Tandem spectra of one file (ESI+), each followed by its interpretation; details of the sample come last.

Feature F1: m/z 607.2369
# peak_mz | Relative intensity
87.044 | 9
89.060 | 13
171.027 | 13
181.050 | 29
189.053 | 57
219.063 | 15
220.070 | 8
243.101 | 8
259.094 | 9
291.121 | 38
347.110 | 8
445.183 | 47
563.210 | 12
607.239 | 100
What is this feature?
C28H40NaO13+; most likely C28H40O13 as [M+Na]+. No structure assigned. Estimated probability 0.96. RT 2.8 min.
Structure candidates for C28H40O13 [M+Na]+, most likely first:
- COc1cc(CC(CO)C(CO)Cc2cc(OC)c(OC3OC(CO)C(O)C(O)C3O)c(OC)c2)cc(OC)c1O, p=0.09
- COCC(Cc1cc(OC)c(O)c(OC)c1)C(COC1OC(CO)C(O)C(O)C1O)Cc1cc(O)c(O)c(OC)c1, p=0.07
- not listed, p=0.84
Assigned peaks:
- 87.044 C4H7O2+
- 89.060 C4H9O2+
- 171.027 C5H8NaO5+
- 181.050 C9H9O4+
- 189.053 C9H10NaO3+
- 219.063 C10H12NaO4+
- 243.101 C15H15O3+
- 259.094 C13H16NaO4+
- 291.121 C14H20NaO5+
- 347.110 C16H20NaO7+
- 445.183 C22H30NaO8+
- 563.210 C26H36NaO12+
- 607.239 precursor

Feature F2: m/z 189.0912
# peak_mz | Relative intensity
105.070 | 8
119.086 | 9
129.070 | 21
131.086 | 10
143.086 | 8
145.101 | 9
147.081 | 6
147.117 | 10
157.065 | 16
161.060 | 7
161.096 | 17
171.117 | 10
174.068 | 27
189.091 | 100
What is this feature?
Ion formula C12H13O2+; adduct and structure open. Estimated probability 1.00. RT 2.8 min.
Assigned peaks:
- 105.070 C8H9+
- 119.086 C9H11+
- 129.070 C10H9+
- 131.086 C10H11+
- 143.086 C11H11+
- 145.101 C11H13+
- 147.081 C10H11O+
- 157.065 C11H9O+
- 161.060 C10H9O2+
- 161.096 C11H13O+
- 174.068 C11H10O2+•
- 189.091 precursor

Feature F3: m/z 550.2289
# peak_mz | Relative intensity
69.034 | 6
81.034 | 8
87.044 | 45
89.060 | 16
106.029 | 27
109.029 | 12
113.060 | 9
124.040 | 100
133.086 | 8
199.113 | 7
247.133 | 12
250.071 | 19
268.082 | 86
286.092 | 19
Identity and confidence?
Ion formula C27H36NO11+; adduct and structure open. Estimated probability 0.98. RT 2.9 min.
Assigned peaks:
- 69.034 C4H5O+
- 81.034 C5H5O+
- 87.044 C4H7O2+
- 89.060 C4H9O2+
- 106.029 C6H4NO+
- 109.029 C6H5O2+
- 113.060 C6H9O2+
- 124.040 C6H6NO2+
- 133.086 C6H13O3+
- 199.113 C14H15O+
- 247.133 C15H19O3+
- 250.071 C12H12NO5+
- 268.082 C12H14NO6+
- 286.092 C12H16NO7+

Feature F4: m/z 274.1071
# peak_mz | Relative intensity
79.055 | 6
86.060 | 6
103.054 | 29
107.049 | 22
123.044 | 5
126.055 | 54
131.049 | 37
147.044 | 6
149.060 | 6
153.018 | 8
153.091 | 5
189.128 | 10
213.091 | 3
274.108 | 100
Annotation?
Ion formula C15H16NO4+; adduct and structure open. Estimated probability 1.00. RT 2.8 min.
Structure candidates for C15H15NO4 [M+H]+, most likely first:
- Cc1cc(O)cc(=O)n1C(Cc1ccccc1)C(=O)O, p=0.18
- Cc1c(O)c(=O)ccn1C(Cc1ccccc1)C(=O)O, p=0.16
- not listed, p=0.66
Assigned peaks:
- 79.055 C6H7+
- 86.060 C4H8NO+
- 103.054 C8H7+
- 107.049 C7H7O+
- 123.044 C7H7O2+
- 126.055 C6H8NO2+
- 131.049 C9H7O+
- 147.044 C9H7O2+
- 149.060 C9H9O2+
- 153.018 C7H5O4+
- 153.091 C9H13O2+
- 213.091 C14H13O2+
- 274.108 precursor

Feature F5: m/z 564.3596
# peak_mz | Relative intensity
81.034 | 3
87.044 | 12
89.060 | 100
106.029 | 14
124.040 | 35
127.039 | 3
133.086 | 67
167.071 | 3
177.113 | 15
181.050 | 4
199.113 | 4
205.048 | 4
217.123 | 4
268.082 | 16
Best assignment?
Ion formula C24H54NO13+; adduct and structure open. Estimated probability 1.00. RT 2.8 min.
Assigned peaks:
- 87.044 C4H7O2+
- 89.060 C4H9O2+
- 133.086 C6H13O3+
- 177.113 C8H17O4+
- 181.050 C9H9O4+
- 199.113 C14H15O+
- 268.082 C12H14NO6+

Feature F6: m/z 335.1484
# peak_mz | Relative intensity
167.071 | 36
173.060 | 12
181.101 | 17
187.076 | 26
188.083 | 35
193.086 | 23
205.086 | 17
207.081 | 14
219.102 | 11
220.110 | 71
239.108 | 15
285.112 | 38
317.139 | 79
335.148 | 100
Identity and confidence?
Tentative composition C18H23O6+. This ion alone may not settle the call. Estimated probability 0.78. RT 2.8 min.
Assigned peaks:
- 167.071 C9H11O3+
- 173.060 C11H9O2+
- 181.101 C14H13+
- 187.076 C12H11O2+
- 188.083 C12H12O2+•
- 193.086 C11H13O3+
- 205.086 C12H13O3+
- 207.081 C15H11O+
- 219.102 C13H15O3+
- 220.110 C13H16O3+•
- 239.108 C16H15O2+
- 285.112 C17H17O4+
- 317.139 C18H21O5+
- 335.148 precursor

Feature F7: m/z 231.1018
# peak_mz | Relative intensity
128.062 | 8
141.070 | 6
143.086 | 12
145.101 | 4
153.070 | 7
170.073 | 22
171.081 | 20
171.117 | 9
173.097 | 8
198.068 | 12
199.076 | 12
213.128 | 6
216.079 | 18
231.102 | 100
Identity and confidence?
Ion formula C14H15O3+; adduct and structure open. Estimated probability 1.00. RT 2.8 min.
Assigned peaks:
- 128.062 C10H8+•
- 141.070 C11H9+
- 143.086 C11H11+
- 145.101 C11H13+
- 153.070 C12H9+
- 170.073 C12H10O+•
- 171.081 C12H11O+
- 173.097 C12H13O+
- 198.068 C13H10O2+•
- 199.076 C13H11O2+
- 216.079 C13H12O3+•
- 231.102 precursor

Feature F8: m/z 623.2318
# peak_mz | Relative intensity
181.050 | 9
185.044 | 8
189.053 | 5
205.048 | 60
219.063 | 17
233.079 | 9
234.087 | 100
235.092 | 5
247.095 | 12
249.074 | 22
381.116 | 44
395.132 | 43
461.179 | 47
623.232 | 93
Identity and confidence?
C28H40NaO14+; most likely C28H40O14 as [M+Na]+. No structure assigned. Likely class: Lignan glycosides. Estimated probability 0.95. RT 2.8 min.
Structure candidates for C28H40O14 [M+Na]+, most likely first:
- COc1cc(CCCO)cc(OC)c1OC(CO)C(O)c1cc(OC)c(OC2OC(CO)C(O)C(O)C2O)c(OC)c1 (in silico), p=0.16
- not listed, p=0.84
Assigned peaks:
- 181.050 C9H9O4+
- 189.053 C9H10NaO3+
- 205.048 C9H10NaO4+
- 219.063 C10H12NaO4+
- 233.079 C11H14NaO4+
- 234.087 C11H15NaO4+•
- 247.095 C12H16NaO4+
- 249.074 C11H14NaO5+
- 381.116 C16H22NaO9+
- 395.132 C17H24NaO9+
- 461.179 C22H30NaO9+
- 623.232 precursor

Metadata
Source: Homo sapiens
Instrument: Q Exactive
Study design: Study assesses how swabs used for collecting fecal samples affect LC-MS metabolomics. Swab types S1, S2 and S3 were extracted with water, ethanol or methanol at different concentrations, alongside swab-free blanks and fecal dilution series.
Run details: method: C18 RP-UHPLC Q Exactive positive; extract: 90% methanol; swab type: S2; material: feces
Title: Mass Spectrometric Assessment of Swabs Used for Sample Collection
Tags: Swab, metabolomics, GNPS, feces
